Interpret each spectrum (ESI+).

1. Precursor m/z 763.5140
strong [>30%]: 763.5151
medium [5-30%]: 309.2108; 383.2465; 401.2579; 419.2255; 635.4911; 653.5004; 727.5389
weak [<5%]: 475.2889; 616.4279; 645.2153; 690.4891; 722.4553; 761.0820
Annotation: Unknown. RT 188 s.

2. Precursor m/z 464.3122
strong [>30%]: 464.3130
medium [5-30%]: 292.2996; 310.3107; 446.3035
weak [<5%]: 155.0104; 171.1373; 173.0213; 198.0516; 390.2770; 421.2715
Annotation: [M+H]+ of LPE O-18:2, C23H46NO6P. Confidence 0.95. RT 126 s.
Peak assignments: 464.3130 precursor | 446.3035 C23H45NO5P+ (H2O lost) | 390.2770 C20H41NO4P+ (C3H6O2 lost) | 310.3107 C20H40NO+ | 292.2996 C20H38N+ | 173.0213 C3H10O6P+ | 171.1373 C10H19O2+ | 155.0104 C3H8O5P+

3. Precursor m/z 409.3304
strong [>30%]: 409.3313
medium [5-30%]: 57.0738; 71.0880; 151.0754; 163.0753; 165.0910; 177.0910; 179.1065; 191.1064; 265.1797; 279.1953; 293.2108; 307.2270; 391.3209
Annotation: Precursor ion composition C25H45O4+; no structure assigned. RT 119 s.
Peak assignments: 409.3313 precursor | 391.3209 C25H43O3+ (H2O lost) | 307.2270 C19H31O3+ | 293.2108 C18H29O3+ | 279.1953 C17H27O3+ | 265.1797 C16H25O3+ | 191.1064 C12H15O2+ | 179.1065 C11H15O2+ | 177.0910 C11H13O2+ | 165.0910 C10H13O2+ | 163.0753 C10H11O2+ | 151.0754 C9H11O2+

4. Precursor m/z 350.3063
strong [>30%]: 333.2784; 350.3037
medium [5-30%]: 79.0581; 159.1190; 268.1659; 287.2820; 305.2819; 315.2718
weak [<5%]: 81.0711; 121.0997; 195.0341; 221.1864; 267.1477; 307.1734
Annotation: The ion is C22H40NO2+. Confidence 0.96. RT 91 s.
Peak assignments: 350.3037 precursor | 333.2784 C22H37O2+ (NH3 lost)

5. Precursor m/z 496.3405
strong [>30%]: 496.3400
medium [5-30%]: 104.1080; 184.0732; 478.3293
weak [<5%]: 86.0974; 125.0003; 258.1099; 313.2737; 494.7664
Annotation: [M+H]+ of LPC 16:0, C24H50NO7P (rule-based lipid annotation). RT 96 s.
Peak assignments: 496.3400 precursor | 478.3293 C24H49NO6P+ (H2O lost) | 313.2737 C19H37O3+ | 184.0732 C5H15NO4P+ | 125.0003 C2H6O4P+ | 104.1080 C5H14NO+ | 86.0974 C5H12N+

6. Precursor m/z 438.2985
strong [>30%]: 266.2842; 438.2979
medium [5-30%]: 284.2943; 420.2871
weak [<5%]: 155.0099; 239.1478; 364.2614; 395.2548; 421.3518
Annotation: LPE O-16:1, C21H44NO6P, [M+H]+ (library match). Class: ether lysophosphatidylethanolamine. RT 117 s.
Peak assignments: 438.2979 precursor | 420.2871 C21H43NO5P+ (H2O lost) | 364.2614 C18H39NO4P+ (C3H6O2 lost) | 284.2943 C18H38NO+ | 266.2842 C18H36N+ | 155.0099 C3H8O5P+

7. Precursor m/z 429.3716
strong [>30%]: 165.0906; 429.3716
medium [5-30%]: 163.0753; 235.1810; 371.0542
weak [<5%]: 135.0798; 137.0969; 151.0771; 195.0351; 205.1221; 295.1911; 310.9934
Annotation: The ion is C29H49O2+. Confidence 0.96. RT 180 s.
Peak assignments: 429.3716 precursor | 165.0906 C10H13O2+ | 163.0753 C10H11O2+ | 135.0798 C9H11O+

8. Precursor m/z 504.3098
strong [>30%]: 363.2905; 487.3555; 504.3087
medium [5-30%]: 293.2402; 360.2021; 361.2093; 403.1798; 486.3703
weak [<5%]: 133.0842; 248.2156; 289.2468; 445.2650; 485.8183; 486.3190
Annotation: Fragments are those of a lysophosphatidylethanolamine. Mass fits LPE 20:3, C25H46NO7P, as [M+H]+. RT 89 s.
Peak assignments: 504.3087 precursor | 363.2905 C23H39O3+

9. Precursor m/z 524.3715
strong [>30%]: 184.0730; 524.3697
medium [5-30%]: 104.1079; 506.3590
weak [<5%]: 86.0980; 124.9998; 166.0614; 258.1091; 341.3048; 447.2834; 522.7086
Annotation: Lipid: LPC 18:0 (C26H54NO7P, [M+H]+). RT 139 s.
Peak assignments: 524.3697 precursor | 506.3590 C26H53NO6P+ (H2O lost) | 341.3048 C21H41O3+ | 184.0730 C5H15NO4P+ | 124.9998 C2H6O4P+ | 104.1079 C5H14NO+

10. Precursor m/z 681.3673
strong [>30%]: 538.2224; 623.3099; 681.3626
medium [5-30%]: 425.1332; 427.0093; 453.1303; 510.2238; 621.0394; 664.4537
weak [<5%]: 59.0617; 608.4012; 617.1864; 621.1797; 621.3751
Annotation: No confident match or formula. RT 102 s.

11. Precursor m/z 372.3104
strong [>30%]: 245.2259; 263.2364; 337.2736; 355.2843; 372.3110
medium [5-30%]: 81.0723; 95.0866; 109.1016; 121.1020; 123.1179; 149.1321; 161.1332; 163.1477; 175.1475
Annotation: Level 3: C21H38O4 | [M+NH4]+ | MG 18:2 or isomer. Double-bond position and branching are not determined. (monoacylglycerol). RT 136 s.
Peak assignments: 372.3110 precursor | 337.2736 C21H37O3+ (H2O + NH3 lost) | 263.2364 C18H31O+ | 245.2259 C18H29+ | 175.1475 C13H19+ | 163.1477 C12H19+ | 161.1332 C12H17+ | 149.1321 C11H17+ | 123.1179 C9H15+ | 121.1020 C9H13+ | 109.1016 C8H13+ | 95.0866 C7H11+

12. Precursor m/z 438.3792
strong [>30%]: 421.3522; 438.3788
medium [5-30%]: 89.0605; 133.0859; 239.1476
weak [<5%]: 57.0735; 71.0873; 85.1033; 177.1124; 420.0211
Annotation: Ion C23H52NO6+, likely [M+NH4]+ of C23H48O6; structure open. Likely class: Organooxygen compounds. Confidence 0.96. RT 98 s.
Chance of each structure for C23H48O6 [M+NH4]+: 2-[2-[2-[2-(2-tridecoxyethoxy)ethoxy]ethoxy]ethoxy]ethanol, CCCCCCCCCCCCCOCCOCCOCCOCCOCCO: 0.13 | CC(C)CCCCCCCCCCOCCOCCOCCOCCOCCO: 0.09 | CCCCCCCCCCC(C)COCCOCCOCCOCCOCCO (in silico): 0.03 | none of these: 0.75
Peak assignments: 438.3788 precursor | 421.3522 C23H49O6+ (NH3 lost)

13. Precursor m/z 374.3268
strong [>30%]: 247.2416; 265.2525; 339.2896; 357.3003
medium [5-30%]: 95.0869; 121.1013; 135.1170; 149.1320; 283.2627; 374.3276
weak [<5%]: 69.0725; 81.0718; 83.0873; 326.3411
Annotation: [M+NH4]+ of MG 18:1, C21H40O4. Confidence 0.91. RT 172 s.
Peak assignments: 374.3276 precursor | 357.3003 C21H41O4+ (NH3 lost) | 339.2896 C21H39O3+ (H2O + NH3 lost) | 283.2627 C18H35O2+ (C3H9NO2 lost) | 265.2525 C18H33O+ | 247.2416 C18H31+ | 149.1320 C11H17+ | 135.1170 C10H15+ | 121.1013 C9H13+

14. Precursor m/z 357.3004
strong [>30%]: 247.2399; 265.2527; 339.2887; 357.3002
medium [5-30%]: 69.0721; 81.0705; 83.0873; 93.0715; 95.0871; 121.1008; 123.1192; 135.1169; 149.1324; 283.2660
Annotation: MG 18:1, C21H40O4, [M+H]+ (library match). Belongs to monoacylglycerol. RT 164 s.
Peak assignments: 357.3002 precursor | 339.2887 C21H39O3+ (H2O lost) | 265.2527 C18H33O+ (C3H8O3 lost) | 149.1324 C11H17+ | 135.1169 C10H15+ | 121.1008 C9H13+ | 81.0705 C6H9+

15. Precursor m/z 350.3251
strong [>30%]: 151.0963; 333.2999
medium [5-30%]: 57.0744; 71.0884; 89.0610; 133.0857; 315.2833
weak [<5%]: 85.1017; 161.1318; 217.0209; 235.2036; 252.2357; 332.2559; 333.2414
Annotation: Unknown. RT 129 s.

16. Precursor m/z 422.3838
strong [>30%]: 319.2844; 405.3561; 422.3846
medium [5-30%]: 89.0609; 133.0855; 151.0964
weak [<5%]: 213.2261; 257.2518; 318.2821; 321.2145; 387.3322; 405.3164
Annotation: Ion C23H52NO5+, likely [M+NH4]+ of C23H48O5; structure open. Likely class: Organooxygen compounds. Confidence 0.97. RT 165 s.
Peak assignments: 422.3846 precursor | 405.3561 C23H49O5+ (NH3 lost) | 319.2844 C18H39O4+ | 151.0964 C6H15O4+

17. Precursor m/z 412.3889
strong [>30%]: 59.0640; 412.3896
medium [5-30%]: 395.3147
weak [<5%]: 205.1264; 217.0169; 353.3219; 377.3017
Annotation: Unknown. RT 113 s.

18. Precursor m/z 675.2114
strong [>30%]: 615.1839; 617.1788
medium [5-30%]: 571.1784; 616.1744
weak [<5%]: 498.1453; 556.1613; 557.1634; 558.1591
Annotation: Unknown. RT 102 s.

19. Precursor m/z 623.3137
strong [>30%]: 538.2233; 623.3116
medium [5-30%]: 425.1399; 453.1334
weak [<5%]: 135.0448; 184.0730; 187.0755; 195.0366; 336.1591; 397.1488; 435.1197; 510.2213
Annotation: Unassigned. RT 101 s.

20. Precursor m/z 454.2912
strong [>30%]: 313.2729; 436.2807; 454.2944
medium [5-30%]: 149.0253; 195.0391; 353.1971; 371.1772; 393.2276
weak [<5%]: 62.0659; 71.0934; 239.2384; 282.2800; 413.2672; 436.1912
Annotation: Lipid: LPE 16:0 (C21H44NO7P, [M+H]+). RT 95 s.
Peak assignments: 454.2944 precursor | 436.2807 C21H43NO6P+ (H2O lost) | 313.2729 C19H37O3+ | 282.2800 C18H36NO+

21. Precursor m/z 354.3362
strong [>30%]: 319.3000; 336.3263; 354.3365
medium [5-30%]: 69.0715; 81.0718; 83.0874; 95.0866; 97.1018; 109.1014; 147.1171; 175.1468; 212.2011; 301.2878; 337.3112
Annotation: The ion is C22H44NO2+. Confidence 1.00. RT 157 s.
Peak assignments: 354.3365 precursor | 337.3112 C22H41O2+ (NH3 lost) | 336.3263 C22H42NO+ (H2O lost) | 319.3000 C22H39O+ (H2O + NH3 lost) | 301.2878 C22H37+ (2 H2O + NH3 lost) | 212.2011 C13H26NO+ | 147.1171 C11H15+ | 109.1014 C8H13+ | 97.1018 C7H13+ | 95.0866 C7H11+

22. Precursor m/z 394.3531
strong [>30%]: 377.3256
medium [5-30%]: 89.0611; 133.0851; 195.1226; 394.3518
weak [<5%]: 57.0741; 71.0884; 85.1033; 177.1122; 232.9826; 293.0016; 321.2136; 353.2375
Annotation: Ion C21H48NO5+, likely [M+NH4]+ of C21H44O5; structure open. Likely class: Organooxygen compounds. Confidence 0.92. RT 106 s.
Chance of each structure for C21H44O5 [M+NH4]+: 2-[2-[2-(2-tridecoxyethoxy)ethoxy]ethoxy]ethanol, CCCCCCCCCCCCCOCCOCCOCCOCCO: 0.26 | 2-[2-[2-[2-(11-methyldodecoxy)ethoxy]ethoxy]ethoxy]ethanol, CC(C)CCCCCCCCCCOCCOCCOCCOCCO: 0.03 | none of these: 0.71
Peak assignments: 394.3518 precursor | 377.3256 C21H45O5+ (NH3 lost) | 195.1226 C8H19O5+

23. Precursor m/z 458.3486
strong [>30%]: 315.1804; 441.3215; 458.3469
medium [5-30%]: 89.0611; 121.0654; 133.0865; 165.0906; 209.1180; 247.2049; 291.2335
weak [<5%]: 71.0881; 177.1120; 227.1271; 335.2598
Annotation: Ion C25H48NO6+, likely [M+NH4]+ of C25H44O6; structure open. Likely class: Benzene and substituted derivatives. Confidence 0.99. RT 86 s.
Chance of each structure for C25H44O6 [M+NH4]+: CCCCCCC(C)(C)c1ccc(OCCOCCOCCOCCOCCO)cc1: 0.50 | CCCCCCCCCc1ccc(OCCOCCOCCOCCOCCO)cc1: 0.06 | CCC(C)CCC(CC)c1ccc(OCCOCCOCCOCCOCCO)cc1: 0.04 | CCCCCC(C)(CC)c1ccc(OCCOCCOCCOCCOCCO)cc1: 0.04 | none of these: 0.36
Peak assignments: 458.3469 precursor | 441.3215 C25H45O6+ (NH3 lost) | 315.1804 C16H27O6+ | 247.2049 C17H27O+ | 209.1180 C12H17O3+ | 165.0906 C10H13O2+ | 121.0654 C8H9O+

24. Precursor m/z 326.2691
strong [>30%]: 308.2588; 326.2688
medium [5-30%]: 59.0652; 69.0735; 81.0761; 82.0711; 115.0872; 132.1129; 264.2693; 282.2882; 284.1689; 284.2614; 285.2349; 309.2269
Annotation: The ion is C19H36NO3+. Confidence 0.99. RT 133 s.
Peak assignments: 326.2688 precursor | 308.2588 C19H34NO2+ (H2O lost) | 264.2693 C18H34N+ (CH2O3 lost)

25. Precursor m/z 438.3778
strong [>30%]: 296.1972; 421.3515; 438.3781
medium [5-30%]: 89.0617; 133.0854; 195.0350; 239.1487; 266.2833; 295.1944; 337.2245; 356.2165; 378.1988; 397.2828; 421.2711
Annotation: Ion C23H52NO6+, likely [M+NH4]+ of C23H48O6; structure open. Likely class: Organooxygen compounds. Confidence 0.96. RT 129 s.
Chance of each structure for C23H48O6 [M+NH4]+: 2-[2-[2-[2-(2-tridecoxyethoxy)ethoxy]ethoxy]ethoxy]ethanol, CCCCCCCCCCCCCOCCOCCOCCOCCOCCO: 0.30 | none of these: 0.70
Peak assignments: 438.3781 precursor | 421.3515 C23H49O6+ (NH3 lost) | 239.1487 C10H23O6+

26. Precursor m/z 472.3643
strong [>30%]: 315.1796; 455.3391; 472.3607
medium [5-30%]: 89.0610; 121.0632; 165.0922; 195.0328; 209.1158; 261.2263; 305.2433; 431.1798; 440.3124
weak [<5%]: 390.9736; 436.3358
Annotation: Ion C26H50NO6+, likely [M+NH4]+ of C26H46O6; structure open. Likely class: Benzene and substituted derivatives. Confidence 0.95. RT 101 s.
Peak assignments: 472.3607 precursor | 455.3391 C26H47O6+ (NH3 lost) | 315.1796 C16H27O6+ | 165.0922 C10H13O2+

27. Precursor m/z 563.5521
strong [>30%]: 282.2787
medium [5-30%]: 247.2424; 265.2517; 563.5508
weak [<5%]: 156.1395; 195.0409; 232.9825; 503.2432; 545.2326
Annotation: The ion is C36H71N2O2+. Likely class: Fatty Acyls. Confidence 1.00. RT 157 s.
Peak assignments: 563.5508 precursor | 282.2787 C18H36NO+ | 265.2517 C18H33O+ | 247.2424 C18H31+

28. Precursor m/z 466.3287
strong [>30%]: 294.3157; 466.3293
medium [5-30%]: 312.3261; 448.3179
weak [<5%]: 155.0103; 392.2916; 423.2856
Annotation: Ion C23H49NO6P+, likely [M+H]+ of C23H48NO6P; structure open. Likely class: Glycerophospholipids. Confidence 0.98. RT 167 s.
Peak assignments: 466.3293 precursor | 448.3179 C23H47NO5P+ (H2O lost) | 392.2916 C20H43NO4P+ (C3H6O2 lost) | 312.3261 C20H42NO+ | 294.3157 C20H40N+ | 155.0103 C3H8O5P+

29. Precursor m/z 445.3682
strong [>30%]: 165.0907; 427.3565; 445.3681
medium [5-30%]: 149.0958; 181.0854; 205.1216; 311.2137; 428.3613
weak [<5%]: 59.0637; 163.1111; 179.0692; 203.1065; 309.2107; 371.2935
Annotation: The ion is C29H49O3+. Likely class: Prenol lipids. Confidence 1.00. RT 182 s.
Peak assignments: 445.3681 precursor | 427.3565 C29H47O2+ (H2O lost) | 371.2935 C25H39O2+ (C4H10O lost) | 205.1216 C13H17O2+ | 203.1065 C13H15O2+ | 181.0854 C10H13O3+ | 165.0907 C10H13O2+ | 163.1111 C11H15O+ | 149.0958 C10H13O+

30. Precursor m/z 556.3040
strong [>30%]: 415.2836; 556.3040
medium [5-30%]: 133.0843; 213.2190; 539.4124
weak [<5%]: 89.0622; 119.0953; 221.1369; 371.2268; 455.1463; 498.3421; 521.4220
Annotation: No annotation. RT 92 s.

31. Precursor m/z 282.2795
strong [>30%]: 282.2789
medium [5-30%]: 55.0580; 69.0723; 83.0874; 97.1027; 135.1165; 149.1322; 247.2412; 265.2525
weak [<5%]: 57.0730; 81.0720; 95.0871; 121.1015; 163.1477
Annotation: Ion C18H36NO+, likely [M+H]+ of C18H35NO; structure open. Likely class: Fatty Acyls. Confidence 0.90. RT 156 s.
Peak assignments: 282.2789 precursor | 265.2525 C18H33O+ (NH3 lost) | 247.2412 C18H31+ (H2O + NH3 lost) | 149.1322 C11H17+ | 135.1165 C10H15+ | 121.1015 C9H13+

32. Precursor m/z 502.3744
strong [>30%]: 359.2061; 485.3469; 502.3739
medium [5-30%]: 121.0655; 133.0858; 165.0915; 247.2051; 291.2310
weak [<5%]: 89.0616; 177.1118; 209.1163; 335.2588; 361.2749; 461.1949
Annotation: Ion C27H52NO7+, likely [M+NH4]+ of C27H48O7; structure open. Likely class: Benzene and substituted derivatives. Confidence 0.90. RT 83 s.
Chance of each structure for C27H48O7 [M+NH4]+: CCCCCCC(C)(C)c1ccc(OCCOCCOCCOCCOCCOCCO)cc1: 0.13 | CCCCCCCCCc1ccc(OCCOCCOCCOCCOCCOCCO)cc1: 0.12 | none of these: 0.75
Peak assignments: 502.3739 precursor | 485.3469 C27H49O7+ (NH3 lost) | 359.2061 C18H31O7+ | 247.2051 C17H27O+ | 209.1163 C12H17O3+ | 165.0915 C10H13O2+ | 121.0655 C8H9O+

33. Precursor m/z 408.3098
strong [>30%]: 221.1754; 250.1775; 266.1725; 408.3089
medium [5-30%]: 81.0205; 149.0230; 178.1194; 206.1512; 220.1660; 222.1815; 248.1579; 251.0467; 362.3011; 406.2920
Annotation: No annotation. RT 177 s.

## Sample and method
Organism or sample type: Homo sapiens
Method: QTOF positive mode
Material: white subcutaneous adipose tissue
Project: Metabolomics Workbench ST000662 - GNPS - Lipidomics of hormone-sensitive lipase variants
